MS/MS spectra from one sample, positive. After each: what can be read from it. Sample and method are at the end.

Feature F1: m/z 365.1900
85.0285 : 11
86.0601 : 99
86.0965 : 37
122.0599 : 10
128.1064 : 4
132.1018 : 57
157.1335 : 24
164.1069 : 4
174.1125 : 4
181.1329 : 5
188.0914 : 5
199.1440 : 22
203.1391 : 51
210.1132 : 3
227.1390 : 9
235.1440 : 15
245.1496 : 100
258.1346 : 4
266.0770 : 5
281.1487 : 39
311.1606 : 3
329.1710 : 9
Likely formula C15H28N2O8 ([M+H]+, ion C15H29N2O8+). Estimated probability 0.94. It comes off at 4.3 min.
Peak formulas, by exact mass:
  329.1710 = C15H25N2O6+ loss of 2 H2O
  281.1487 = C14H21N2O4+ loss of CH8O4
  245.1496 = C11H21N2O4+ loss of C4H8O4
  235.1440 = C13H19N2O2+ loss of C2H10O6
  227.1390 = C11H19N2O3+ loss of C4H10O5
  203.1391 = C9H19N2O3+ loss of C6H10O5
  199.1440 = C10H19N2O2+ loss of C5H10O6
  188.0914 = C8H14NO4+ loss of C7H15NO4
  181.1329 = C10H17N2O+ loss of C5H12O7
  174.1125 = C8H16NO3+ loss of C7H13NO5
  157.1335 = C8H17N2O+
  132.1018 = C6H14NO2+
  122.0599 = C7H8NO+
  86.0965 = C5H12N+
  86.0601 = C4H8NO+
  85.0285 = C4H5O2+

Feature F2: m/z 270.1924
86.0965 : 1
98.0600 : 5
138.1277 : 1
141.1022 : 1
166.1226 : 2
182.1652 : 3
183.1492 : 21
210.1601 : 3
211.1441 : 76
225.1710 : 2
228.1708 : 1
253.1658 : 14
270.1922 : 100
Composition C12H24N5O2+; not identified further. Estimated probability 1.00. It comes off at 4.2 min.
Peak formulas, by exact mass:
  270.1922 = C12H24N5O2+ (precursor)
  253.1658 = C12H21N4O2+ loss of NH3
  211.1441 = C11H19N2O2+ loss of CH5N3
  183.1492 = C10H19N2O+ loss of C2H5N3O
  98.0600 = C5H8NO+ loss of C7H16N4O

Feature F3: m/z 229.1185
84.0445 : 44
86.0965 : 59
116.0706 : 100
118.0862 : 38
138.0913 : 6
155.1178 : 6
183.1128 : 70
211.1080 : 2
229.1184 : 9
C10H16N2O4, [M+H]+: Pyroglutamylvaline or an isomer (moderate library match). CC(C)C(NC(=O)C1CCC(=O)N1)C(=O)O. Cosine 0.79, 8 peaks. It comes off at 4.0 min.
Peak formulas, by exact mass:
  229.1184 = C10H17N2O4+ (precursor)
  211.1080 = C10H15N2O3+ loss of H2O
  183.1128 = C9H15N2O2+ loss of CH2O2
  155.1178 = C8H15N2O+ loss of C2H2O3
  138.0913 = C8H12NO+ loss of C2H5NO3
  118.0862 = C5H12NO2+ loss of C5H5NO2
  116.0706 = C5H10NO2+ loss of C5H7NO2
  86.0965 = C5H12N+ loss of C5H5NO4
  84.0445 = C4H6NO+ loss of C6H11NO3

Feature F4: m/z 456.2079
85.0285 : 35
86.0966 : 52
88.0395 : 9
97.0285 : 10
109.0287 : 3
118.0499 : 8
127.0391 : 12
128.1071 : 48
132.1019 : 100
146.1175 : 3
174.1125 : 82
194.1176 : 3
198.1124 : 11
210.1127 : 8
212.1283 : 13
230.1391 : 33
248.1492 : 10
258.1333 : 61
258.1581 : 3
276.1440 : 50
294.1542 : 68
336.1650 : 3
Composition C18H34NO12+; not identified further. Estimated probability 1.00. It comes off at 4.3 min.
Peak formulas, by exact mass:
  294.1542 = C12H24NO7+ loss of C6H10O5
  276.1440 = C12H22NO6+ loss of C6H12O6
  258.1333 = C12H20NO5+ loss of C6H14O7
  248.1492 = C11H22NO5+
  230.1391 = C11H20NO4+
  212.1283 = C11H18NO3+
  210.1127 = C11H16NO3+
  198.1124 = C10H16NO3+
  174.1125 = C8H16NO3+
  132.1019 = C6H14NO2+
  128.1071 = C7H14NO+
  127.0391 = C6H7O3+
  118.0499 = C4H8NO3+
  97.0285 = C5H5O2+
  88.0395 = C3H6NO2+
  86.0966 = C5H12N+
  85.0285 = C4H5O2+

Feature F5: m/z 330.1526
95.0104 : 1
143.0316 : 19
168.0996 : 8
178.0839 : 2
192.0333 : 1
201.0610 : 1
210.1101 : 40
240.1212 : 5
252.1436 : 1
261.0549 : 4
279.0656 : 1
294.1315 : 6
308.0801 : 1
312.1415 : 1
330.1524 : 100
Likely formula C13H25NO7 ([M+Na]+, ion C13H25NNaO7+). Estimated probability 0.98. It comes off at 4.1 min.
Peak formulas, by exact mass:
  330.1524 = C13H25NNaO7+ (precursor)
  240.1212 = C10H19NNaO4+ loss of C3H6O3
  210.1101 = C9H17NNaO3+ loss of C4H8O4
  178.0839 = C8H13NNaO2+ loss of C5H12O5
  168.0996 = C7H15NNaO2+ loss of C6H10O5
  143.0316 = C4H8NaO4+ loss of C9H17NO3

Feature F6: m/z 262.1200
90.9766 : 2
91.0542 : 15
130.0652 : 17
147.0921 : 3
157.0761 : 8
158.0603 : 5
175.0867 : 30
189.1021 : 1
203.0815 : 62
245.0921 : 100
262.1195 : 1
Composition C13H16N3O3+; not identified further. Estimated probability 1.00. It comes off at 4.4 min.
Peak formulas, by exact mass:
  262.1195 = C13H16N3O3+ (precursor)
  245.0921 = C13H13N2O3+ loss of NH3
  203.0815 = C11H11N2O2+ loss of C2H5NO
  175.0867 = C10H11N2O+ loss of C3H5NO2
  158.0603 = C10H8NO+ loss of C3H8N2O2
  157.0761 = C10H9N2+ loss of C3H7NO3
  130.0652 = C9H8N+ loss of C4H8N2O3
  91.0542 = C7H7+ loss of C6H9N3O3

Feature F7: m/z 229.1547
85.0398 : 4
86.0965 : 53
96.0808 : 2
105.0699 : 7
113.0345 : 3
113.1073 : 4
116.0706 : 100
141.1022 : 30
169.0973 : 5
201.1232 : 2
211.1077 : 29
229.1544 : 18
Likely formula C11H20N2O3 ([M+H]+, ion C11H21N2O3+). Estimated probability 0.97. It comes off at 4.5 min.
Possible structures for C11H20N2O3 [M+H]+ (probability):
  Leucylproline, CC(C)CC(N)C(=O)N1CCCC1C(=O)O, p=0.30
  H-Ile-Pro-OH, CCC(C)C(N)C(=O)N1CCCC1C(=O)O, p=0.15
  not listed, p=0.55
Peak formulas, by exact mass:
  229.1544 = C11H21N2O3+ (precursor)
  169.0973 = C8H13N2O2+ loss of C3H8O
  141.1022 = C7H13N2O+ loss of C4H8O2
  116.0706 = C5H10NO2+ loss of C6H11NO
  105.0699 = C8H9+ loss of C3H12N2O3
  86.0965 = C5H12N+ loss of C6H9NO3
  85.0398 = C3H5N2O+ loss of C8H16O2

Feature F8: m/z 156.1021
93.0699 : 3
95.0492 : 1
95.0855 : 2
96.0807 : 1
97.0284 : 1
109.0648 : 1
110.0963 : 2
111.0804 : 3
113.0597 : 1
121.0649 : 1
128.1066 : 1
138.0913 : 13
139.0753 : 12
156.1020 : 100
Likely formula C8H13NO2 ([M+H]+, ion C8H14NO2+). Estimated probability 0.96. It comes off at 4.2 min.
Peak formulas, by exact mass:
  156.1020 = C8H14NO2+ (precursor)
  139.0753 = C8H11O2+ loss of NH3
  138.0913 = C8H12NO+ loss of H2O
  128.1066 = C7H14NO+ loss of CO
  121.0649 = C8H9O+ loss of H2O + NH3
  113.0597 = C6H9O2+ loss of C2H5N
  111.0804 = C7H11O+ loss of CH3NO
  110.0963 = C7H12N+ loss of CH2O2
  109.0648 = C7H9O+ loss of CH5NO
  97.0284 = C5H5O2+ loss of C3H9N
  96.0807 = C6H10N+ loss of C2H4O2
  95.0855 = C7H11+ loss of CH3NO2
  95.0492 = C6H7O+ loss of C2H7NO
  93.0699 = C7H9+ loss of CH5NO2

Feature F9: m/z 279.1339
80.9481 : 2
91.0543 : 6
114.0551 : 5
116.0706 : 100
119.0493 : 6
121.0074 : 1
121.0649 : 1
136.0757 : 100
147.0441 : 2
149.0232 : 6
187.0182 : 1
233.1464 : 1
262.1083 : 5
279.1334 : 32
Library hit: tyrosyl-proline; C14H18N2O4; [M+H]+; NC(Cc1ccc(O)cc1)C(=O)N1CCCC1C(=O)O. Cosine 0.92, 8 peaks. It comes off at 4.2 min.
Peak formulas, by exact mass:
  279.1334 = C14H19N2O4+ (precursor)
  262.1083 = C14H16NO4+ loss of NH3
  147.0441 = C9H7O2+ loss of C5H12N2O2
  136.0757 = C8H10NO+ tyrosine immonium
  121.0649 = C8H9O+ loss of C6H10N2O3
  119.0493 = C8H7O+ loss of C6H12N2O3
  116.0706 = C5H10NO2+ loss of C9H9NO2
  114.0551 = C5H8NO2+ loss of C9H11NO2
  91.0543 = C7H7+ benzyl/tropylium

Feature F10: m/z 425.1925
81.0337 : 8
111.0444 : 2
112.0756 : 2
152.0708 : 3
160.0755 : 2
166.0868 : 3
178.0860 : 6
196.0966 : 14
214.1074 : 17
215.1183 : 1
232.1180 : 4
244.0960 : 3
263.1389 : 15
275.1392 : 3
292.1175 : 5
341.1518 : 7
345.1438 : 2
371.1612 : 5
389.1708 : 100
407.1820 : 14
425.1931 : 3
Likely formula C20H28N2O8 ([M+H]+, ion C20H29N2O8+). Estimated probability 0.98. It comes off at 4.7 min.
Possible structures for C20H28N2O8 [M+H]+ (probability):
  O=C(O)C(Cc1ccccc1)NC(=O)C1CCCN1CC(=O)C(O)C(O)C(O)CO (in silico), p=0.10
  O=C(O)C(Cc1ccccc1)NC(=O)C1CCCN1CC1(O)OC(CO)C(O)C1O (in silico), p=0.09
  not listed, p=0.81
Peak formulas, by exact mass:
  425.1931 = C20H29N2O8+ (precursor)
  407.1820 = C20H27N2O7+ loss of H2O
  389.1708 = C20H25N2O6+ loss of 2 H2O
  371.1612 = C20H23N2O5+ loss of 3 H2O
  292.1175 = C15H18NO5+ loss of C5H11NO3
  263.1389 = C14H19N2O3+ loss of C6H10O5
  232.1180 = C10H18NO5+ loss of C10H11NO3
  214.1074 = C10H16NO4+
  196.0966 = C10H14NO3+
  178.0860 = C10H12NO2+
  81.0337 = C5H5O+

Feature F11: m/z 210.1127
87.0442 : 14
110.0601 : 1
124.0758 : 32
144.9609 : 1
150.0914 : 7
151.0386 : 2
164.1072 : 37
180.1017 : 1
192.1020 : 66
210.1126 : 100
Composition C11H16NO3+; not identified further. Estimated probability 1.00. It comes off at 4.2 min.
Peak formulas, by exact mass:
  210.1126 = C11H16NO3+ (precursor)
  192.1020 = C11H14NO2+ loss of H2O
  164.1072 = C10H14NO+ loss of CH2O2
  150.0914 = C9H12NO+ loss of C2H4O2
  124.0758 = C7H10NO+ loss of C4H6O2
  87.0442 = C4H7O2+ loss of C7H9NO

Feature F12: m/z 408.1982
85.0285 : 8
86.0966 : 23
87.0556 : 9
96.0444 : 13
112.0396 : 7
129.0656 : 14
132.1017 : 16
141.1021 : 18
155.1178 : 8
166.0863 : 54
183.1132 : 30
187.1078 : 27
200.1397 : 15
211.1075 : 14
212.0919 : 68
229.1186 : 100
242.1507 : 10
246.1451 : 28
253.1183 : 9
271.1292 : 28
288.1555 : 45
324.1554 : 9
Likely formula C16H29N3O9 ([M+H]+, ion C16H30N3O9+). Estimated probability 1.00. It comes off at 4.0 min.
Possible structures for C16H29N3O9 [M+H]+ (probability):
  CC(C)CC(NC(=O)C(N)CC(=O)NC1OC(CO)C(O)C(O)C1O)C(=O)O (in silico), p=0.11
  CCC(C)C(NC(=O)C(N)CC(=O)NC1OC(CO)C(O)C(O)C1O)C(=O)O (in silico), p=0.04
  not listed, p=0.85
Peak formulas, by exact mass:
  324.1554 = C15H22N3O5+ loss of CH8O4
  288.1555 = C12H22N3O5+ loss of C4H8O4
  271.1292 = C12H19N2O5+ loss of C4H11NO4
  246.1451 = C10H20N3O4+ loss of C6H10O5
  242.1507 = C11H20N3O3+ loss of C5H10O6
  229.1186 = C10H17N2O4+ loss of C6H13NO5
  212.0919 = C10H14NO4+ loss of C6H16N2O5
  211.1075 = C10H15N2O3+ loss of C6H15NO6
  200.1397 = C9H18N3O2+
  187.1078 = C8H15N2O3+
  183.1132 = C9H15N2O2+
  166.0863 = C9H12NO2+
  155.1178 = C8H15N2O+
  141.1021 = C7H13N2O+
  132.1017 = C6H14NO2+
  129.0656 = C5H9N2O2+
  112.0396 = C5H6NO2+
  96.0444 = C5H6NO+
  87.0556 = C3H7N2O+
  86.0966 = C5H12N+
  85.0285 = C4H5O2+

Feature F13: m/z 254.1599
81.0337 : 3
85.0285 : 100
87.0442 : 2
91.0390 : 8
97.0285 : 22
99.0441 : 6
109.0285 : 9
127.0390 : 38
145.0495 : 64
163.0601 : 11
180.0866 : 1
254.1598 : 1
Likely formula C10H20O6 ([M+NH4]+, ion C10H24NO6+). Estimated probability 0.99. It comes off at 4.2 min.
Possible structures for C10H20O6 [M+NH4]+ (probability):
  Butyl-a-glucopyranoside, CCCCOC1OC(CO)C(O)C(O)C1O, p=0.15
  2-butan-2-yloxy-6-(hydroxymethyl)oxane-3,4,5-triol, CCC(C)OC1OC(CO)C(O)C(O)C1O, p=0.09
  2-(hydroxymethyl)-6-(2-methylpropoxy)oxane-3,4,5-triol, CC(C)COC1OC(CO)C(O)C(O)C1O, p=0.07
  n-butyl-beta-d-fructopyranoside, CCCCOC1(CO)OCC(O)C(O)C1O, p=0.03
  not listed, p=0.66
Peak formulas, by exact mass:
  254.1598 = C10H24NO6+ (precursor)
  127.0390 = C6H7O3+ loss of C4H17NO3
  109.0285 = C6H5O2+ loss of C4H19NO4
  99.0441 = C5H7O2+ loss of C5H17NO4
  97.0285 = C5H5O2+ loss of C5H19NO4
  91.0390 = C3H7O3+ loss of C7H17NO3
  85.0285 = C4H5O2+ loss of C6H19NO4

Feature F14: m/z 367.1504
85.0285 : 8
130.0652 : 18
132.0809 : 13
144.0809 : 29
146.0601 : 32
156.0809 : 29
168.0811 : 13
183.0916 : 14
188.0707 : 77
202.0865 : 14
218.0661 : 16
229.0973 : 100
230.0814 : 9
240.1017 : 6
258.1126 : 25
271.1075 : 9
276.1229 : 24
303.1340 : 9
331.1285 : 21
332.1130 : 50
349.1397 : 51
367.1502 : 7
Level 3: C17H22N2O7 | [M+H]+ | 1-beta-D-Glucopyranosyl-L-tryptophan or isomer | NC(Cc1cn(C2OC(CO)C(O)C(O)C2O)c2ccccc12)C(=O)O. It comes off at 4.0 min.
Peak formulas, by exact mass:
  367.1502 = C17H23N2O7+ (precursor)
  332.1130 = C17H18NO6+ loss of H2O + NH3
  303.1340 = C16H19N2O4+ loss of CH2O2 + H2O
  276.1229 = C15H18NO4+ loss of C2H5NO3
  258.1126 = C15H16NO3+ loss of C2H7NO4
  240.1017 = C15H14NO2+ loss of C2H9NO5
  230.0814 = C13H12NO3+ loss of C4H11NO4
  229.0973 = C13H13N2O2+ loss of C4H10O5
  218.0661 = C8H12NO6+ loss of C9H11NO
  202.0865 = C12H12NO2+ loss of C5H11NO5
  188.0707 = C11H10NO2+ loss of C6H13NO5
  183.0916 = C12H11N2+ loss of C5H12O7
  168.0811 = C12H10N+ loss of C5H13NO7
  156.0809 = C11H10N+
  146.0601 = C9H8NO+
  144.0809 = C10H10N+
  132.0809 = C9H10N+
  130.0652 = C9H8N+
  85.0285 = C4H5O2+

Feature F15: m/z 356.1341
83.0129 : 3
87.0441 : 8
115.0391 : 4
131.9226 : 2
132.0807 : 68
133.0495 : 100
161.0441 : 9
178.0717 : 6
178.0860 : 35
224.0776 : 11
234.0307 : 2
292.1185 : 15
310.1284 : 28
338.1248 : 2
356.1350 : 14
Likely formula C16H21NO8 ([M+H]+, ion C16H22NO8+). Estimated probability 0.84. It comes off at 4.5 min.
Possible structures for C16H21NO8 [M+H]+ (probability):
  O=C(OCC(O)C(O)C(O)C(O)C(=O)O)C1Cc2ccccc2CN1 (in silico), p=0.09
  O=C(O)C1Cc2ccccc2CN1C(=O)C(O)C(O)C(O)C(O)CO (in silico), p=0.09
  not listed, p=0.82
Peak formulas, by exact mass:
  356.1350 = C16H22NO8+ (precursor)
  310.1284 = C15H20NO6+ loss of CH2O2
  292.1185 = C15H18NO5+ loss of CH2O2 + H2O
  178.0860 = C10H12NO2+ loss of C6H10O6
  178.0717 = C6H12NO5+ loss of C10H10O3
  161.0441 = C6H9O5+ loss of C10H13NO3
  133.0495 = C5H9O4+
  132.0807 = C9H10N+
  115.0391 = C5H7O3+
  87.0441 = C4H7O2+

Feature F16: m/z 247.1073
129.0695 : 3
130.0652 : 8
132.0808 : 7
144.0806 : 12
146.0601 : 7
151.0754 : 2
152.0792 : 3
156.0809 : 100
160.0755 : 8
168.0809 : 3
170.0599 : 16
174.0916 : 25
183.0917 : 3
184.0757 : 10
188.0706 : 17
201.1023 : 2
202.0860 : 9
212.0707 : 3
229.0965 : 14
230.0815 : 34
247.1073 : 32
Composition C13H15N2O3+; not identified further. Estimated probability 1.00. It comes off at 4.7 min.
Peak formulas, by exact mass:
  247.1073 = C13H15N2O3+ (precursor)
  230.0815 = C13H12NO3+ loss of NH3
  229.0965 = C13H13N2O2+ loss of H2O
  202.0860 = C12H12NO2+ loss of CH3NO
  188.0706 = C11H10NO2+ loss of C2H5NO
  184.0757 = C12H10NO+ loss of CH5NO2
  174.0916 = C11H12NO+ loss of C2H3NO2
  170.0599 = C11H8NO+ loss of C2H7NO2
  160.0755 = C10H10NO+ loss of C3H5NO2
  156.0809 = C11H10N+ loss of C2H5NO3
  146.0601 = C9H8NO+ loss of C4H7NO2
  144.0806 = C10H10N+ loss of C3H5NO3
  132.0808 = C9H10N+ loss of C4H5NO3
  130.0652 = C9H8N+ loss of C4H7NO3

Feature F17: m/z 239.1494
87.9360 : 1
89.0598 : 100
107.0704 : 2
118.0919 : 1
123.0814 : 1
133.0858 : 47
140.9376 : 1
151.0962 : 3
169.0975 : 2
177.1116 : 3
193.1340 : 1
Composition C10H23O6+; not identified further. Likely class: Organooxygen compounds. Estimated probability 1.00. It comes off at 4.6 min.
Peak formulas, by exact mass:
  133.0858 = C6H13O3+ loss of C4H10O3
  89.0598 = C4H9O2+ loss of C6H14O4

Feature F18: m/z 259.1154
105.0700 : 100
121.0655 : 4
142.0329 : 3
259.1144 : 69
Likely formula C10H20O6 ([M+Na]+, ion C10H20NaO6+). This ion alone may not settle the call. Estimated probability 0.91. It comes off at 4.1 min.
Peak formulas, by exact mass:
  259.1144 = C10H20NaO6+ (precursor)
  105.0700 = C8H9+ loss of C2H11NaO6

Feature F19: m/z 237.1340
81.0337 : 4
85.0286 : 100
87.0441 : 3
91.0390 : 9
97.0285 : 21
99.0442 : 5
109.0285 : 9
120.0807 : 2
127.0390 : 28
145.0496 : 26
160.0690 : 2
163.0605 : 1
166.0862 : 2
Likely formula C10H20O6 ([M+H]+, ion C10H21O6+). Estimated probability 0.99. It comes off at 4.1 min.
Possible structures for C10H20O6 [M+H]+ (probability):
  Butyl-a-glucopyranoside, CCCCOC1OC(CO)C(O)C(O)C1O, p=0.11
  2-butan-2-yloxy-6-(hydroxymethyl)oxane-3,4,5-triol, CCC(C)OC1OC(CO)C(O)C(O)C1O, p=0.05
  2-(hydroxymethyl)-6-(2-methylpropoxy)oxane-3,4,5-triol, CC(C)COC1OC(CO)C(O)C(O)C1O, p=0.05
  not listed, p=0.79
Peak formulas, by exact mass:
  127.0390 = C6H7O3+ loss of C4H14O3
  109.0285 = C6H5O2+ loss of C4H16O4
  99.0442 = C5H7O2+ loss of C5H14O4
  97.0285 = C5H5O2+ loss of C5H16O4
  91.0390 = C3H7O3+ loss of C7H14O3
  85.0286 = C4H5O2+ loss of C6H16O4

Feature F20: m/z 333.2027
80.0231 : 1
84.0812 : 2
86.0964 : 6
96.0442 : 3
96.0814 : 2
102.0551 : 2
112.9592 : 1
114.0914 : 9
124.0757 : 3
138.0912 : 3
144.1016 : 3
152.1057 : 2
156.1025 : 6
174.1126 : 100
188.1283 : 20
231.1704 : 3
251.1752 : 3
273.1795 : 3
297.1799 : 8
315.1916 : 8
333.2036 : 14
Likely formula C15H28N2O6 ([M+H]+, ion C15H29N2O6+). Estimated probability 0.99. It comes off at 4.4 min.
Peak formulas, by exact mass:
  333.2036 = C15H29N2O6+ (precursor)
  315.1916 = C15H27N2O5+ loss of H2O
  297.1799 = C15H25N2O4+ loss of 2 H2O
  188.1283 = C9H18NO3+ loss of C6H11NO3
  174.1126 = C8H16NO3+ loss of C7H13NO3
  156.1025 = C8H14NO2+ loss of C7H15NO4
  114.0914 = C6H12NO+
  86.0964 = C5H12N+

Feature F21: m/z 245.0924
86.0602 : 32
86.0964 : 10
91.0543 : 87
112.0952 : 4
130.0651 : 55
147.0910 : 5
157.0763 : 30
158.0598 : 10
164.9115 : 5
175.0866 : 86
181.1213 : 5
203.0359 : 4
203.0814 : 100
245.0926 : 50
Composition C13H13N2O3+; not identified further. Estimated probability 0.99. It comes off at 4.4 min.
Peak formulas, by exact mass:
  245.0926 = C13H13N2O3+ (precursor)
  203.0814 = C11H11N2O2+ loss of C2H2O
  175.0866 = C10H11N2O+ loss of C3H2O2
  158.0598 = C10H8NO+ loss of C3H5NO2
  157.0763 = C10H9N2+ loss of C3H4O3
  147.0910 = C9H11N2+ loss of C4H2O3
  130.0651 = C9H8N+ loss of C4H5NO3
  91.0543 = C7H7+ loss of C6H6N2O3
  86.0602 = C4H8NO+ loss of C9H5NO2

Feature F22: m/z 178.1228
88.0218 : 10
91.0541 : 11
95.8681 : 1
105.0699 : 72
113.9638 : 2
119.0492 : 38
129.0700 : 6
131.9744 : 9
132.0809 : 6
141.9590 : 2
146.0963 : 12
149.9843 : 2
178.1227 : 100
Likely formula C11H15NO ([M+H]+, ion C11H16NO+). Estimated probability 0.96. It comes off at 4.4 min.
Peak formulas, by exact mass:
  178.1227 = C11H16NO+ (precursor)
  146.0963 = C10H12N+ loss of CH4O
  132.0809 = C9H10N+ loss of C2H6O
  129.0700 = C10H9+ loss of CH7NO
  119.0492 = C8H7O+ loss of C3H9N
  105.0699 = C8H9+ loss of C3H7NO
  91.0541 = C7H7+ loss of C4H9NO

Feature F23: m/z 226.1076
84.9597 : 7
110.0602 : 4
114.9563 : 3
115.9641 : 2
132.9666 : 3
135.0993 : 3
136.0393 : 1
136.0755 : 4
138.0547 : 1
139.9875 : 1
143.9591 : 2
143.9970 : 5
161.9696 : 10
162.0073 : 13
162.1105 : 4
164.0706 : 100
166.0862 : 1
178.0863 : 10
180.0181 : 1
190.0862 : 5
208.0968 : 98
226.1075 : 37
Likely formula C11H15NO4 ([M+H]+, ion C11H16NO4+). Estimated probability 0.97. It comes off at 4.6 min.
Peak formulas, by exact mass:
  226.1075 = C11H16NO4+ (precursor)
  208.0968 = C11H14NO3+ loss of H2O
  190.0862 = C11H12NO2+ loss of 2 H2O
  178.0863 = C10H12NO2+ loss of CH4O2
  164.0706 = C9H10NO2+ loss of C2H6O2
  136.0755 = C8H10NO+ loss of C3H6O3

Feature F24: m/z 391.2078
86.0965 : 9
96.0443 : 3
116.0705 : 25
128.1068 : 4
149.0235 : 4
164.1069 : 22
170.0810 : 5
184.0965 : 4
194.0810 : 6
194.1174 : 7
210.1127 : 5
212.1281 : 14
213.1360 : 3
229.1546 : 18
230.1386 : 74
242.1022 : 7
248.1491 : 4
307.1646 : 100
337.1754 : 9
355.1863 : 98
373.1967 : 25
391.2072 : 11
Likely formula C17H30N2O8 ([M+H]+, ion C17H31N2O8+). Likely class: Carboxylic acids and derivatives. Estimated probability 0.99. It comes off at 4.6 min.
Possible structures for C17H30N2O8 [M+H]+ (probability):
  CC(C)CC(NCC(=O)C(O)C(O)C(O)CO)C(=O)N1CCCC1C(=O)O (in silico), p=0.15
  not listed, p=0.85
Peak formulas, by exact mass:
  391.2072 = C17H31N2O8+ (precursor)
  373.1967 = C17H29N2O7+ loss of H2O
  355.1863 = C17H27N2O6+ loss of 2 H2O
  337.1754 = C17H25N2O5+ loss of 3 H2O
  307.1646 = C16H23N2O4+ loss of CH8O4
  248.1491 = C11H22NO5+ loss of C6H9NO3
  242.1022 = C11H16NO5+ loss of C6H15NO3
  230.1386 = C11H20NO4+ loss of C6H11NO4
  229.1546 = C11H21N2O3+ loss of C6H10O5
  212.1281 = C11H18NO3+ loss of C6H13NO5
  210.1127 = C11H16NO3+ loss of C6H15NO5
  194.1174 = C11H16NO2+ loss of C6H15NO6
  194.0810 = C10H12NO3+ loss of C7H19NO5
  170.0810 = C8H12NO3+
  164.1069 = C10H14NO+
  116.0705 = C5H10NO2+
  86.0965 = C5H12N+

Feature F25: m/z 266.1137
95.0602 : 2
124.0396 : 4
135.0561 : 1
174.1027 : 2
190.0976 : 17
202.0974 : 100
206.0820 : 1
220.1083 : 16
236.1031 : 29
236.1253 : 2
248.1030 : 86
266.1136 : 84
Likely formula C12H15N3O4 ([M+H]+, ion C12H16N3O4+). Estimated probability 0.79. It comes off at 4.5 min.
Peak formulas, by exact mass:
  266.1136 = C12H16N3O4+ (precursor)
  248.1030 = C12H14N3O3+ loss of H2O
  236.1031 = C11H14N3O3+ loss of CH2O
  220.1083 = C11H14N3O2+ loss of CH2O2
  202.0974 = C11H12N3O+ loss of CH2O2 + H2O
  190.0976 = C10H12N3O+ loss of C2H4O3

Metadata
Mass spectrometer: Q-Exactive
Preparation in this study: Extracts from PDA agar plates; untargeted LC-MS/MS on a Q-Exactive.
Study design: Interaction between the fungus Fusarium culmorum and the bacterium Serratia plymuthica grown on PDA agar plates. Extracts from the interaction zone are compared with the monocultures and the medium alone using untargeted metabolomics.
This injection: run type: medium control; medium: PDA agar
Study: Fusarium - Serratia Interaction
